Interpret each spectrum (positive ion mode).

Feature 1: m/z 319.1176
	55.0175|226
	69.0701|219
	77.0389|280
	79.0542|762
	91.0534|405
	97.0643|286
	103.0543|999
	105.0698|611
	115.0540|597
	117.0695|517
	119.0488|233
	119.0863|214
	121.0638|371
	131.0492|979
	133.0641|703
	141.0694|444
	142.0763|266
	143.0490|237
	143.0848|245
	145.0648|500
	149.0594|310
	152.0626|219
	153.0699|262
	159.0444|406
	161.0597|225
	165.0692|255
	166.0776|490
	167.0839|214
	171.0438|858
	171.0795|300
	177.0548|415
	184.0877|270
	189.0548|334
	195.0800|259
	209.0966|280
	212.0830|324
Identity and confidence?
Composition C17H19O6+; not identified further. (p = 1.00). Retention 232 s.
Annotated peaks: 55.0175: C3H3O+; 69.0701: C5H9+; 77.0389: C6H5+; 79.0542: C6H7+; 91.0534: C7H7+; 97.0643: C6H9O+; 103.0543: C8H7+; 105.0698: C8H9+; 115.0540: C9H7+; 117.0695: C9H9+; 119.0488: C8H7O+; 119.0863: C9H11+; 121.0638: C8H9O+; 131.0492: C9H7O+; 133.0641: C9H9O+; 141.0694: C11H9+; 143.0490: C10H7O+; 143.0848: C11H11+; 145.0648: C10H9O+; 149.0594: C9H9O2+; 152.0626: C12H8+•; 153.0699: C12H9+; 159.0444: C10H7O2+; 161.0597: C10H9O2+; 165.0692: C13H9+; 166.0776: C13H10+•; 171.0438: C11H7O2+; 171.0795: C12H11O+; 177.0548: C10H9O3+; 184.0877: C13H12O+•; 189.0548: C11H9O3+; 195.0800: C14H11O+; 209.0966: C15H13O+; 212.0830: C14H12O2+•

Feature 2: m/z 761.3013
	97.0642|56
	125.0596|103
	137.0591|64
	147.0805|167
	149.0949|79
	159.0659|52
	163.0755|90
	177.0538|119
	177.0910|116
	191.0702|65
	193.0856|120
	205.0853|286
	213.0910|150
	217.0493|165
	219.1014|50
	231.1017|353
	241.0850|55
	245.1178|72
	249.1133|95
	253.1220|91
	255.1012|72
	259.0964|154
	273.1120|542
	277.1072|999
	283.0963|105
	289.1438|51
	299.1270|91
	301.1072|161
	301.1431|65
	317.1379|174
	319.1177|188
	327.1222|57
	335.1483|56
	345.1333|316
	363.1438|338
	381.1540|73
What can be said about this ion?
Composition C38H49O16+; not identified further. (p = 0.96). Retention 230 s.
Annotated peaks: 97.0642: C6H9O+; 125.0596: C7H9O2+; 137.0591: C8H9O2+; 147.0805: C10H11O+; 159.0659: C7H11O4+; 163.0755: C10H11O2+; 177.0538: C10H9O3+; 177.0910: C11H13O2+; 191.0702: C11H11O3+; 193.0856: C11H13O3+; 205.0853: C12H13O3+; 213.0910: C14H13O2+; 217.0493: C12H9O4+; 219.1014: C13H15O3+; 231.1017: C14H15O3+; 241.0850: C15H13O3+; 245.1178: C15H17O3+; 253.1220: C17H17O2+; 255.1012: C16H15O3+; 259.0964: C15H15O4+; 273.1120: C16H17O4+; 277.1072: C15H17O5+; 283.0963: C17H15O4+; 289.1438: C17H21O4+; 299.1270: C18H19O4+; 301.1072: C17H17O5+; 301.1431: C18H21O4+; 317.1379: C18H21O5+; 319.1177: C17H19O6+; 327.1222: C19H19O5+; 335.1483: C18H23O6+; 345.1333: C19H21O6+; 363.1438: C19H23O7+; 381.1540: C19H25O8+

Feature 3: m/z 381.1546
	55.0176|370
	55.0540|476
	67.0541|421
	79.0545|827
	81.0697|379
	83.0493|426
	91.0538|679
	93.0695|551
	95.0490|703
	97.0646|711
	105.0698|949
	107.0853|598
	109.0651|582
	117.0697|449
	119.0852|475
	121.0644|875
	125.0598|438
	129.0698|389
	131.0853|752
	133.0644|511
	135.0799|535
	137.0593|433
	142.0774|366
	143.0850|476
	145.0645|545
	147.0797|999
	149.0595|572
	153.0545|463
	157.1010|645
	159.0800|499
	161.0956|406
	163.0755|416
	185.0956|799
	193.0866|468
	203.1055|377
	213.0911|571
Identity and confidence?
Ion C19H25O8+, likely [M+H]+ of C19H24O8; structure open. (p = 0.96). Retention 234 s.
Annotated peaks: 55.0176: C3H3O+; 55.0540: C4H7+; 67.0541: C5H7+; 79.0545: C6H7+; 81.0697: C6H9+; 83.0493: C5H7O+; 91.0538: C7H7+; 93.0695: C7H9+; 95.0490: C6H7O+; 97.0646: C6H9O+; 105.0698: C8H9+; 107.0853: C8H11+; 109.0651: C7H9O+; 117.0697: C9H9+; 119.0852: C9H11+; 121.0644: C8H9O+; 125.0598: C7H9O2+; 129.0698: C10H9+; 131.0853: C10H11+; 133.0644: C9H9O+; 135.0799: C9H11O+; 137.0593: C8H9O2+; 142.0774: C11H10+•; 143.0850: C11H11+; 145.0645: C10H9O+; 147.0797: C10H11O+; 149.0595: C9H9O2+; 153.0545: C8H9O3+; 157.1010: C12H13+; 159.0800: C11H11O+; 161.0956: C11H13O+; 163.0755: C10H11O2+; 185.0956: C13H13O+; 193.0866: C11H13O3+; 203.1055: C13H15O2+; 213.0911: C14H13O2+
Possible structures for C19H24O8 [M+H]+ (probability): 0.25 Pretoxin, C=C(C)C1C2OC(=O)C1C1(O)C3OC3C3(CC(C(C)O)C(=O)O3)C1(C)C2O; 0.75 other

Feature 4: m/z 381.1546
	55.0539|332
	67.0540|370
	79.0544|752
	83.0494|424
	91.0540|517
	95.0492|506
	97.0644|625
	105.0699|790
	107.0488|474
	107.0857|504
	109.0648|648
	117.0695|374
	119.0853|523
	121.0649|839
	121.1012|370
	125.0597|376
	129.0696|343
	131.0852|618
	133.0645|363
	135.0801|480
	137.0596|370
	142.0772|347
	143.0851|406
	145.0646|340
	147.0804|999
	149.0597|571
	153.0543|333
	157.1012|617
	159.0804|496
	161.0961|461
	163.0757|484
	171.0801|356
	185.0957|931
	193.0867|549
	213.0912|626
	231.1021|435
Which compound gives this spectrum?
Ion C19H25O8+, likely [M+H]+ of C19H24O8; structure open. (p = 0.95). Retention 231 s.
Annotated peaks: 55.0539: C4H7+; 67.0540: C5H7+; 79.0544: C6H7+; 83.0494: C5H7O+; 91.0540: C7H7+; 95.0492: C6H7O+; 97.0644: C6H9O+; 105.0699: C8H9+; 107.0488: C7H7O+; 107.0857: C8H11+; 109.0648: C7H9O+; 117.0695: C9H9+; 119.0853: C9H11+; 121.0649: C8H9O+; 121.1012: C9H13+; 125.0597: C7H9O2+; 129.0696: C10H9+; 131.0852: C10H11+; 133.0645: C9H9O+; 135.0801: C9H11O+; 137.0596: C8H9O2+; 142.0772: C11H10+•; 143.0851: C11H11+; 145.0646: C10H9O+; 147.0804: C10H11O+; 149.0597: C9H9O2+; 153.0543: C8H9O3+; 157.1012: C12H13+; 159.0804: C11H11O+; 161.0961: C11H13O+; 163.0757: C10H11O2+; 171.0801: C12H11O+; 185.0957: C13H13O+; 213.0912: C14H13O2+; 231.1021: C14H15O3+
Possible structures for C19H24O8 [M+H]+ (probability): 0.24 Pretoxin, C=C(C)C1C2OC(=O)C1C1(O)C3OC3C3(CC(C(C)O)C(=O)O3)C1(C)C2O; 0.76 other

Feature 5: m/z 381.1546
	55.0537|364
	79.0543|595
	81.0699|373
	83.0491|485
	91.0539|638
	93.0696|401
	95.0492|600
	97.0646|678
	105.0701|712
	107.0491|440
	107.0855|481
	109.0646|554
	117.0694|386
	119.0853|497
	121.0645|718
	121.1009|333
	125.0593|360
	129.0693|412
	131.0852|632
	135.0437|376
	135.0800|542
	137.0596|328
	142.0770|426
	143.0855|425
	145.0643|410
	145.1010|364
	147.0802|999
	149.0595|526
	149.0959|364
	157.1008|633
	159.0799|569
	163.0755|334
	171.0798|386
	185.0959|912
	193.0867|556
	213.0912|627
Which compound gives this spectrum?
Ion C19H25O8+, likely [M+H]+ of C19H24O8; structure open. (p = 0.96). Retention 230 s.
Annotated peaks: 55.0537: C4H7+; 79.0543: C6H7+; 81.0699: C6H9+; 83.0491: C5H7O+; 91.0539: C7H7+; 93.0696: C7H9+; 95.0492: C6H7O+; 97.0646: C6H9O+; 105.0701: C8H9+; 107.0491: C7H7O+; 107.0855: C8H11+; 109.0646: C7H9O+; 117.0694: C9H9+; 119.0853: C9H11+; 121.0645: C8H9O+; 121.1009: C9H13+; 125.0593: C7H9O2+; 129.0693: C10H9+; 131.0852: C10H11+; 135.0437: C8H7O2+; 135.0800: C9H11O+; 137.0596: C8H9O2+; 142.0770: C11H10+•; 143.0855: C11H11+; 145.0643: C10H9O+; 145.1010: C11H13+; 147.0802: C10H11O+; 149.0595: C9H9O2+; 149.0959: C10H13O+; 157.1008: C12H13+; 159.0799: C11H11O+; 163.0755: C10H11O2+; 171.0798: C12H11O+; 185.0959: C13H13O+; 193.0867: C11H13O3+; 213.0912: C14H13O2+
Possible structures for C19H24O8 [M+H]+ (probability): 0.24 Pretoxin, C=C(C)C1C2OC(=O)C1C1(O)C3OC3C3(CC(C(C)O)C(=O)O3)C1(C)C2O; 0.76 other

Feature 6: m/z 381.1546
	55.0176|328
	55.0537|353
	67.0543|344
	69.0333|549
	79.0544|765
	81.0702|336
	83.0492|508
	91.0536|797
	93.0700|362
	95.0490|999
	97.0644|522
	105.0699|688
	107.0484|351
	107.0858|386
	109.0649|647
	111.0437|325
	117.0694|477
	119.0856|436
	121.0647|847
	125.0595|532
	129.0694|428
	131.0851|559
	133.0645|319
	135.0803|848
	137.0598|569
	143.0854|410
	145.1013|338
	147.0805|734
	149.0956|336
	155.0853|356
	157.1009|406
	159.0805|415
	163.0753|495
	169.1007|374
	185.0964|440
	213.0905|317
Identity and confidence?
Ion C19H25O8+, likely [M+H]+ of C19H24O8; structure open. (p = 0.96). Retention 236 s.
Annotated peaks: 55.0176: C3H3O+; 55.0537: C4H7+; 67.0543: C5H7+; 69.0333: C4H5O+; 79.0544: C6H7+; 81.0702: C6H9+; 83.0492: C5H7O+; 91.0536: C7H7+; 93.0700: C7H9+; 95.0490: C6H7O+; 97.0644: C6H9O+; 105.0699: C8H9+; 107.0484: C7H7O+; 107.0858: C8H11+; 109.0649: C7H9O+; 111.0437: C6H7O2+; 117.0694: C9H9+; 119.0856: C9H11+; 121.0647: C8H9O+; 125.0595: C7H9O2+; 129.0694: C10H9+; 131.0851: C10H11+; 133.0645: C9H9O+; 135.0803: C9H11O+; 137.0598: C8H9O2+; 143.0854: C11H11+; 145.1013: C11H13+; 147.0805: C10H11O+; 149.0956: C10H13O+; 155.0853: C12H11+; 157.1009: C12H13+; 159.0805: C11H11O+; 163.0753: C10H11O2+; 169.1007: C13H13+; 185.0964: C13H13O+; 213.0905: C14H13O2+
Possible structures for C19H24O8 [M+H]+ (probability): 0.24 Pretoxin, C=C(C)C1C2OC(=O)C1C1(O)C3OC3C3(CC(C(C)O)C(=O)O3)C1(C)C2O; 0.76 other

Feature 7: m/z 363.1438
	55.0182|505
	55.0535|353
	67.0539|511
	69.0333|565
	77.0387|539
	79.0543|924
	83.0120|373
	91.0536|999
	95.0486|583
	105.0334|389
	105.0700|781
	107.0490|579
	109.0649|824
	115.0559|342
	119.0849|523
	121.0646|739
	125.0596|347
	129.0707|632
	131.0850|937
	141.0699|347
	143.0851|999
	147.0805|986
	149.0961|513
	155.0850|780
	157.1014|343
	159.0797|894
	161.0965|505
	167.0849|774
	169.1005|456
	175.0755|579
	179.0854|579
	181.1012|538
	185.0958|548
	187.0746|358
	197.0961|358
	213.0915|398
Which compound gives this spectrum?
Composition C19H23O7+; not identified further. (p = 1.00) Co-elutes with scan 2, which gives this ion as a fragment: possibly formed in the source. Retention 233 s.
Annotated peaks: 55.0182: C3H3O+; 55.0535: C4H7+; 67.0539: C5H7+; 69.0333: C4H5O+; 77.0387: C6H5+; 79.0543: C6H7+; 83.0120: C4H3O2+; 91.0536: C7H7+; 95.0486: C6H7O+; 105.0334: C7H5O+; 105.0700: C8H9+; 107.0490: C7H7O+; 109.0649: C7H9O+; 119.0849: C9H11+; 121.0646: C8H9O+; 125.0596: C7H9O2+; 129.0707: C10H9+; 131.0850: C10H11+; 141.0699: C11H9+; 143.0851: C11H11+; 147.0805: C10H11O+; 149.0961: C10H13O+; 155.0850: C12H11+; 157.1014: C12H13+; 159.0797: C11H11O+; 161.0965: C11H13O+; 167.0849: C13H11+; 169.1005: C13H13+; 175.0755: C11H11O2+; 179.0854: C14H11+; 181.1012: C14H13+; 185.0958: C13H13O+; 187.0746: C12H11O2+; 197.0961: C14H13O+; 213.0915: C14H13O2+

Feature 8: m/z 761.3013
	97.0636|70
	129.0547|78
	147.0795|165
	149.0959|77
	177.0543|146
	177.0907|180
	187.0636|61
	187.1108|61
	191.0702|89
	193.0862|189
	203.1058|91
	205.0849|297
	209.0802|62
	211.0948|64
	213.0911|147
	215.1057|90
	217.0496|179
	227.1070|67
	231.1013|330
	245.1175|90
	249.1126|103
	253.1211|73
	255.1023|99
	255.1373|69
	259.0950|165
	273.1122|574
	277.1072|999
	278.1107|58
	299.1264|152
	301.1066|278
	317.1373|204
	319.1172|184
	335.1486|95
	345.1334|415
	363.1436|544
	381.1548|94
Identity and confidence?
Composition C38H49O16+; not identified further. (p = 0.96). Retention 234 s.
Annotated peaks: 129.0547: C6H9O3+; 147.0795: C10H11O+; 149.0959: C10H13O+; 177.0543: C10H9O3+; 177.0907: C11H13O2+; 187.1108: C13H15O+; 191.0702: C11H11O3+; 193.0862: C11H13O3+; 203.1058: C13H15O2+; 205.0849: C12H13O3+; 209.0802: C11H13O4+; 213.0911: C14H13O2+; 215.1057: C14H15O2+; 217.0496: C12H9O4+; 227.1070: C15H15O2+; 231.1013: C14H15O3+; 245.1175: C15H17O3+; 249.1126: C14H17O4+; 253.1211: C17H17O2+; 255.1373: C17H19O2+; 273.1122: C16H17O4+; 277.1072: C15H17O5+; 299.1264: C18H19O4+; 301.1066: C17H17O5+; 317.1373: C18H21O5+; 319.1172: C17H19O6+; 335.1486: C18H23O6+; 345.1334: C19H21O6+; 363.1436: C19H23O7+; 381.1548: C19H25O8+

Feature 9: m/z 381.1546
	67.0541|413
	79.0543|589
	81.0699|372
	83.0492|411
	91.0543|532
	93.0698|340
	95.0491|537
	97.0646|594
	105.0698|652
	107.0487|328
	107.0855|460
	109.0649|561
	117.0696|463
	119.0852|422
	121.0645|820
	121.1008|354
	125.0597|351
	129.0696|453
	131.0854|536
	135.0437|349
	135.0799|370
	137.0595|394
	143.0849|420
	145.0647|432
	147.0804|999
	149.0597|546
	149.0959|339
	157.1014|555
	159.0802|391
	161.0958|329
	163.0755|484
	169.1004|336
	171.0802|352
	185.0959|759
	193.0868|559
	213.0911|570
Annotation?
Ion C19H25O8+, likely [M+H]+ of C19H24O8; structure open. (p = 0.95). Retention 233 s.
Annotated peaks: 67.0541: C5H7+; 79.0543: C6H7+; 81.0699: C6H9+; 83.0492: C5H7O+; 91.0543: C7H7+; 93.0698: C7H9+; 95.0491: C6H7O+; 97.0646: C6H9O+; 105.0698: C8H9+; 107.0487: C7H7O+; 107.0855: C8H11+; 109.0649: C7H9O+; 117.0696: C9H9+; 119.0852: C9H11+; 121.0645: C8H9O+; 121.1008: C9H13+; 125.0597: C7H9O2+; 129.0696: C10H9+; 131.0854: C10H11+; 135.0437: C8H7O2+; 135.0799: C9H11O+; 137.0595: C8H9O2+; 143.0849: C11H11+; 145.0647: C10H9O+; 147.0804: C10H11O+; 149.0597: C9H9O2+; 149.0959: C10H13O+; 157.1014: C12H13+; 159.0802: C11H11O+; 161.0958: C11H13O+; 163.0755: C10H11O2+; 169.1004: C13H13+; 171.0802: C12H11O+; 185.0959: C13H13O+; 213.0911: C14H13O2+
Possible structures for C19H24O8 [M+H]+ (probability): 0.24 Pretoxin, C=C(C)C1C2OC(=O)C1C1(O)C3OC3C3(CC(C(C)O)C(=O)O3)C1(C)C2O; 0.76 other

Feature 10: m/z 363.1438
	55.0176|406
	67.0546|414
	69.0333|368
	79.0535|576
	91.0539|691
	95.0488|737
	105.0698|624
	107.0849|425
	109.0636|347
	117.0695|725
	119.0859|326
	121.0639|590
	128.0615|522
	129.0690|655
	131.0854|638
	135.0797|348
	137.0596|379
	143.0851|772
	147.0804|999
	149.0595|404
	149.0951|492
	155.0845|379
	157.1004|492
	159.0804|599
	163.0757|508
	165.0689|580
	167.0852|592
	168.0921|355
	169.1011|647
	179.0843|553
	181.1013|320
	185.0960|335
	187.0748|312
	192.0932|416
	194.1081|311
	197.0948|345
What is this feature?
Ion C19H23O7+, likely [M+H]+ of C19H22O7; structure open. (p = 0.93). Retention 232 s.
Annotated peaks: 55.0176: C3H3O+; 67.0546: C5H7+; 69.0333: C4H5O+; 79.0535: C6H7+; 91.0539: C7H7+; 95.0488: C6H7O+; 105.0698: C8H9+; 107.0849: C8H11+; 117.0695: C9H9+; 119.0859: C9H11+; 121.0639: C8H9O+; 128.0615: C10H8+•; 129.0690: C10H9+; 131.0854: C10H11+; 135.0797: C9H11O+; 137.0596: C8H9O2+; 143.0851: C11H11+; 147.0804: C10H11O+; 149.0595: C9H9O2+; 149.0951: C10H13O+; 155.0845: C12H11+; 157.1004: C12H13+; 159.0804: C11H11O+; 163.0757: C10H11O2+; 165.0689: C13H9+; 167.0852: C13H11+; 169.1011: C13H13+; 179.0843: C14H11+; 181.1013: C14H13+; 185.0960: C13H13O+; 187.0748: C12H11O2+; 192.0932: C15H12+•; 194.1081: C15H14+•

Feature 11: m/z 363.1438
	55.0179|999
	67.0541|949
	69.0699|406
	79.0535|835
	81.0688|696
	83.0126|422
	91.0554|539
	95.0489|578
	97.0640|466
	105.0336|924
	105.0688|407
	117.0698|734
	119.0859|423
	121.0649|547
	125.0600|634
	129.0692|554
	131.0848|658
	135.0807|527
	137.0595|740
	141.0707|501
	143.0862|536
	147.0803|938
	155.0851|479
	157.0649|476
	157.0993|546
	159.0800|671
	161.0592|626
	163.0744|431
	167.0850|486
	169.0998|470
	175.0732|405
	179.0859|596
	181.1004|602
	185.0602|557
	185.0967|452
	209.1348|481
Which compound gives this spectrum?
Ion C19H23O7+, likely [M+H]+ of C19H22O7; structure open. (p = 0.94). Retention 234 s.
Annotated peaks: 55.0179: C3H3O+; 67.0541: C5H7+; 69.0699: C5H9+; 79.0535: C6H7+; 81.0688: C6H9+; 83.0126: C4H3O2+; 95.0489: C6H7O+; 97.0640: C6H9O+; 105.0336: C7H5O+; 105.0688: C8H9+; 117.0698: C9H9+; 119.0859: C9H11+; 121.0649: C8H9O+; 125.0600: C7H9O2+; 129.0692: C10H9+; 131.0848: C10H11+; 135.0807: C9H11O+; 137.0595: C8H9O2+; 141.0707: C11H9+; 143.0862: C11H11+; 147.0803: C10H11O+; 155.0851: C12H11+; 157.0649: C11H9O+; 159.0800: C11H11O+; 161.0592: C10H9O2+; 163.0744: C10H11O2+; 167.0850: C13H11+; 179.0859: C14H11+; 181.1004: C14H13+; 185.0602: C12H9O2+; 185.0967: C13H13O+
Possible structures for C19H22O7 [M+H]+ (probability): 0.07 CC1CC(C)C(=O)C2OC2C2C(O)C3OC4=C(C(=O)OC42CC3C)C1=O; 0.04 CC(C)C12OC1C1OC13C1(O)CCC4=C(COC4=O)C1CC1OC13C2O; 0.89 other

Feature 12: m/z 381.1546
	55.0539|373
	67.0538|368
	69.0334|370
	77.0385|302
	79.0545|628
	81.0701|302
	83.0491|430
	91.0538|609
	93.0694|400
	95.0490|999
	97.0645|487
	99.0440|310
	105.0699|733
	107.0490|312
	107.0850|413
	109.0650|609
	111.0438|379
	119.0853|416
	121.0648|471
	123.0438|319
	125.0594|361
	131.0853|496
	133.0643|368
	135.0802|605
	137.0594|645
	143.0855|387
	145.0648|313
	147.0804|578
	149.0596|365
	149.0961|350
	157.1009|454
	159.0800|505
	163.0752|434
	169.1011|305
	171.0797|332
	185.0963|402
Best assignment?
Ion C19H25O8+, likely [M+H]+ of C19H24O8; structure open. (p = 0.96). Retention 239 s.
Annotated peaks: 55.0539: C4H7+; 67.0538: C5H7+; 69.0334: C4H5O+; 77.0385: C6H5+; 79.0545: C6H7+; 81.0701: C6H9+; 83.0491: C5H7O+; 91.0538: C7H7+; 93.0694: C7H9+; 95.0490: C6H7O+; 97.0645: C6H9O+; 99.0440: C5H7O2+; 105.0699: C8H9+; 107.0490: C7H7O+; 107.0850: C8H11+; 109.0650: C7H9O+; 111.0438: C6H7O2+; 119.0853: C9H11+; 121.0648: C8H9O+; 123.0438: C7H7O2+; 125.0594: C7H9O2+; 131.0853: C10H11+; 133.0643: C9H9O+; 135.0802: C9H11O+; 137.0594: C8H9O2+; 143.0855: C11H11+; 145.0648: C10H9O+; 147.0804: C10H11O+; 149.0596: C9H9O2+; 149.0961: C10H13O+; 157.1009: C12H13+; 159.0800: C11H11O+; 163.0752: C10H11O2+; 169.1011: C13H13+; 171.0797: C12H11O+; 185.0963: C13H13O+
Possible structures for C19H24O8 [M+H]+ (probability): 0.24 Pretoxin, C=C(C)C1C2OC(=O)C1C1(O)C3OC3C3(CC(C(C)O)C(=O)O3)C1(C)C2O; 0.76 other

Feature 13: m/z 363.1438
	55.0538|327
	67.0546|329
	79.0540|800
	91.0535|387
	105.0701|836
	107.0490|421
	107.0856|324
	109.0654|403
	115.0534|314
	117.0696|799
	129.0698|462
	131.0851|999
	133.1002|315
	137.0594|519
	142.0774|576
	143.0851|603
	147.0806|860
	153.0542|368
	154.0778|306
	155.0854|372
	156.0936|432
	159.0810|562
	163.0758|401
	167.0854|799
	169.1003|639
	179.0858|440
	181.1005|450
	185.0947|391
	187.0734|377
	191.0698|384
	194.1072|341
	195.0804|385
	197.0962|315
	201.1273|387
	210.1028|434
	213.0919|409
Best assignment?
Ion C19H23O7+, likely [M+H]+ of C19H22O7; structure open. (p = 0.92). Retention 230 s.
Annotated peaks: 55.0538: C4H7+; 67.0546: C5H7+; 79.0540: C6H7+; 91.0535: C7H7+; 105.0701: C8H9+; 107.0490: C7H7O+; 107.0856: C8H11+; 109.0654: C7H9O+; 115.0534: C9H7+; 117.0696: C9H9+; 129.0698: C10H9+; 131.0851: C10H11+; 133.1002: C10H13+; 137.0594: C8H9O2+; 142.0774: C11H10+•; 143.0851: C11H11+; 147.0806: C10H11O+; 153.0542: C8H9O3+; 154.0778: C12H10+•; 155.0854: C12H11+; 156.0936: C12H12+•; 159.0810: C11H11O+; 163.0758: C10H11O2+; 167.0854: C13H11+; 169.1003: C13H13+; 179.0858: C14H11+; 181.1005: C14H13+; 191.0698: C11H11O3+; 195.0804: C14H11O+; 197.0962: C14H13O+; 201.1273: C14H17O+; 210.1028: C15H14O+•
Possible structures for C19H22O7 [M+H]+ (probability): 0.15 Nagilactone C, CC(C)c1oc(=O)cc2c1C(O)C1OC(=O)C3(C)C(O)C4OC4C2(C)C13; 0.06 Deacetylorientalide, C=C(C)C(=O)OC1C(O)C(C=O)=CCCC(CO)=CC2OC(=O)C(=C)C21; 0.04 CC(CO)C1OC(=O)C=C2C3(C)CC4OC4C4(C)C(=O)OC(C34)C3OC213; 0.75 other

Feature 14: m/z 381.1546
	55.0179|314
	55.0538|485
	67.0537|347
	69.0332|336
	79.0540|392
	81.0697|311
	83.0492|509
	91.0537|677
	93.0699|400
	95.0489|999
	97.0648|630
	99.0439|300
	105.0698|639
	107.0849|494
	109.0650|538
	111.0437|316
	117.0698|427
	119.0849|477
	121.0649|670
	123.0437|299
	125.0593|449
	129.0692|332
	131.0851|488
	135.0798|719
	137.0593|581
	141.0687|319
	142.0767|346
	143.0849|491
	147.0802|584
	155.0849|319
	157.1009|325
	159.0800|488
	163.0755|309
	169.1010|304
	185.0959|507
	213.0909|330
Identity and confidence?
Ion C19H25O8+, likely [M+H]+ of C19H24O8; structure open. (p = 0.96). Retention 237 s.
Annotated peaks: 55.0179: C3H3O+; 55.0538: C4H7+; 67.0537: C5H7+; 69.0332: C4H5O+; 79.0540: C6H7+; 81.0697: C6H9+; 83.0492: C5H7O+; 91.0537: C7H7+; 93.0699: C7H9+; 95.0489: C6H7O+; 97.0648: C6H9O+; 99.0439: C5H7O2+; 105.0698: C8H9+; 107.0849: C8H11+; 109.0650: C7H9O+; 111.0437: C6H7O2+; 117.0698: C9H9+; 119.0849: C9H11+; 121.0649: C8H9O+; 123.0437: C7H7O2+; 125.0593: C7H9O2+; 129.0692: C10H9+; 131.0851: C10H11+; 135.0798: C9H11O+; 137.0593: C8H9O2+; 142.0767: C11H10+•; 143.0849: C11H11+; 147.0802: C10H11O+; 155.0849: C12H11+; 157.1009: C12H13+; 159.0800: C11H11O+; 163.0755: C10H11O2+; 169.1010: C13H13+; 185.0959: C13H13O+; 213.0909: C14H13O2+
Possible structures for C19H24O8 [M+H]+ (probability): 0.25 Pretoxin, C=C(C)C1C2OC(=O)C1C1(O)C3OC3C3(CC(C(C)O)C(=O)O3)C1(C)C2O; 0.75 other

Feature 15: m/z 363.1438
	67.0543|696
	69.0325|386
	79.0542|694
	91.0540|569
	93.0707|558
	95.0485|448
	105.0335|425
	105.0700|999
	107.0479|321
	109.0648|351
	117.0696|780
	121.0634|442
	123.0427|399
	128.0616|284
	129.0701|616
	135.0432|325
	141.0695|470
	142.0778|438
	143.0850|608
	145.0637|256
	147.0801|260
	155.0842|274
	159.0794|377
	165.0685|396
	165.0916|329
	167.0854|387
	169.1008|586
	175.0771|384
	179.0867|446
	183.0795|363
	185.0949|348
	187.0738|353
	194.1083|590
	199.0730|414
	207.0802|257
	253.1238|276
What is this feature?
Ion C19H23O7+, likely [M+H]+ of C19H22O7; structure open. (p = 0.94). Retention 229 s.
Annotated peaks: 67.0543: C5H7+; 69.0325: C4H5O+; 79.0542: C6H7+; 91.0540: C7H7+; 93.0707: C7H9+; 95.0485: C6H7O+; 105.0335: C7H5O+; 105.0700: C8H9+; 109.0648: C7H9O+; 117.0696: C9H9+; 128.0616: C10H8+•; 129.0701: C10H9+; 135.0432: C8H7O2+; 141.0695: C11H9+; 142.0778: C11H10+•; 143.0850: C11H11+; 145.0637: C10H9O+; 147.0801: C10H11O+; 159.0794: C11H11O+; 165.0916: C10H13O2+; 167.0854: C13H11+; 169.1008: C13H13+; 183.0795: C13H11O+; 185.0949: C13H13O+; 194.1083: C15H14+•
Possible structures for C19H22O7 [M+H]+ (probability): 0.07 CC(CO)C1OC(=O)C=C2C3(C)CC4OC4C4(C)C(=O)OC(C34)C3OC213; 0.03 Diosbulbin L, CC12CC(c3ccoc3)OC(=O)C1CC(=O)C1C(C(=O)O)CC(O)CC12; 0.90 other

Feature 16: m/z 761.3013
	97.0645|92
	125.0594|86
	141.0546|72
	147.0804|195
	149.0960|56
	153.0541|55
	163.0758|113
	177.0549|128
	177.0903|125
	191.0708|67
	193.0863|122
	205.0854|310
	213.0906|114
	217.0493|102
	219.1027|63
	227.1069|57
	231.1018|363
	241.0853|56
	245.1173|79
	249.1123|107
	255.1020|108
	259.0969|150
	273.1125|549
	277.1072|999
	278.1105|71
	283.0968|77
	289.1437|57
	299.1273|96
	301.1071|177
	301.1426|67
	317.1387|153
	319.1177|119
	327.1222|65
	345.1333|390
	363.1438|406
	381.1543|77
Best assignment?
Composition C38H49O16+; not identified further. (p = 0.96). Retention 231 s.
Annotated peaks: 97.0645: C6H9O+; 125.0594: C7H9O2+; 141.0546: C7H9O3+; 147.0804: C10H11O+; 149.0960: C10H13O+; 153.0541: C8H9O3+; 163.0758: C10H11O2+; 177.0549: C10H9O3+; 177.0903: C11H13O2+; 191.0708: C11H11O3+; 193.0863: C11H13O3+; 205.0854: C12H13O3+; 213.0906: C14H13O2+; 217.0493: C12H9O4+; 227.1069: C15H15O2+; 231.1018: C14H15O3+; 241.0853: C15H13O3+; 245.1173: C15H17O3+; 249.1123: C14H17O4+; 255.1020: C16H15O3+; 259.0969: C15H15O4+; 273.1125: C16H17O4+; 277.1072: C15H17O5+; 283.0968: C17H15O4+; 289.1437: C17H21O4+; 299.1273: C18H19O4+; 301.1071: C17H17O5+; 301.1426: C18H21O4+; 317.1387: C18H21O5+; 319.1177: C17H19O6+; 327.1222: C19H19O5+; 345.1333: C19H21O6+; 363.1438: C19H23O7+; 381.1543: C19H25O8+

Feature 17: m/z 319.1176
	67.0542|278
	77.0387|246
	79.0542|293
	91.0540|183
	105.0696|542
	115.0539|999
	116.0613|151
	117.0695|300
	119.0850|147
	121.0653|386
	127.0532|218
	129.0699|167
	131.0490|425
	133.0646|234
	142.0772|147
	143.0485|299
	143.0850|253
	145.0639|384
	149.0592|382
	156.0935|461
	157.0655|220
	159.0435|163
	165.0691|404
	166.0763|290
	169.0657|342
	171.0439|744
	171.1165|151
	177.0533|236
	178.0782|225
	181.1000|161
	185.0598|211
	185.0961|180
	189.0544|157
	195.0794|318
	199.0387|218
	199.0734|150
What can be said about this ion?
Ion C17H19O6+, likely [M+H]+ of C17H18O6; structure open. (p = 0.94). Retention 233 s.
Annotated peaks: 67.0542: C5H7+; 77.0387: C6H5+; 79.0542: C6H7+; 91.0540: C7H7+; 105.0696: C8H9+; 115.0539: C9H7+; 116.0613: C9H8+•; 117.0695: C9H9+; 119.0850: C9H11+; 121.0653: C8H9O+; 127.0532: C10H7+; 129.0699: C10H9+; 131.0490: C9H7O+; 133.0646: C9H9O+; 142.0772: C11H10+•; 143.0485: C10H7O+; 143.0850: C11H11+; 145.0639: C10H9O+; 149.0592: C9H9O2+; 156.0935: C12H12+•; 157.0655: C11H9O+; 159.0435: C10H7O2+; 165.0691: C13H9+; 171.0439: C11H7O2+; 171.1165: C13H15+; 178.0782: C14H10+•; 181.1000: C14H13+; 185.0598: C12H9O2+; 185.0961: C13H13O+; 189.0544: C11H9O3+; 195.0794: C14H11O+; 199.0387: C12H7O3+
Possible structures for C17H18O6 [M+H]+ (probability): 0.06 CCC=CC1=C2CCC3=C(C(=O)OC3=O)C(CC)C2(O)OC1=O; 0.05 CC(C)C1CC2C3C(=O)OC(=O)C3C1C1C3C(=O)OC(=O)C3C21; 0.04 C#CC#CC#CC(O)C1OC(=O)OC1CCCCCCC(=O)O; 0.85 other

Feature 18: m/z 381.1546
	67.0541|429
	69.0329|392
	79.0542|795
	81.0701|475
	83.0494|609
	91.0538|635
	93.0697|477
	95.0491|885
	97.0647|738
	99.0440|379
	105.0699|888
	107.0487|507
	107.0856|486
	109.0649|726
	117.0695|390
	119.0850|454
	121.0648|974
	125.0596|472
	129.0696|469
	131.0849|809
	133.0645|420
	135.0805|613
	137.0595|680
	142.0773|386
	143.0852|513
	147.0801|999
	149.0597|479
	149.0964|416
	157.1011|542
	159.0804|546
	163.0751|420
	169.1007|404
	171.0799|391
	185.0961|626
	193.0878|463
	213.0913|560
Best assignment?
Ion C19H25O8+, likely [M+H]+ of C19H24O8; structure open. (p = 0.96). Retention 235 s.
Annotated peaks: 67.0541: C5H7+; 69.0329: C4H5O+; 79.0542: C6H7+; 81.0701: C6H9+; 83.0494: C5H7O+; 91.0538: C7H7+; 93.0697: C7H9+; 95.0491: C6H7O+; 97.0647: C6H9O+; 99.0440: C5H7O2+; 105.0699: C8H9+; 107.0487: C7H7O+; 107.0856: C8H11+; 109.0649: C7H9O+; 117.0695: C9H9+; 119.0850: C9H11+; 121.0648: C8H9O+; 125.0596: C7H9O2+; 129.0696: C10H9+; 131.0849: C10H11+; 133.0645: C9H9O+; 135.0805: C9H11O+; 137.0595: C8H9O2+; 142.0773: C11H10+•; 143.0852: C11H11+; 147.0801: C10H11O+; 149.0597: C9H9O2+; 149.0964: C10H13O+; 157.1011: C12H13+; 159.0804: C11H11O+; 163.0751: C10H11O2+; 169.1007: C13H13+; 171.0799: C12H11O+; 185.0961: C13H13O+; 213.0913: C14H13O2+
Possible structures for C19H24O8 [M+H]+ (probability): 0.25 Pretoxin, C=C(C)C1C2OC(=O)C1C1(O)C3OC3C3(CC(C(C)O)C(=O)O3)C1(C)C2O; 0.75 other

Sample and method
Source: Austrobuxus carunculatus
Preparation in this study: Fruit extracted with ethyl acetate; Agilent 6540 Q-TOF LC-MS/MS, DDA, positive ionisation.
Run details: extract: ethyl acetate; material: fruit; method: Agilent 6540 Q-TOF, DDA, positive mode
Data set: Austrobuxus carunculatus submission
Tags: Plant, Austrobuxus, Natural Product, Picrodendraceae
Repository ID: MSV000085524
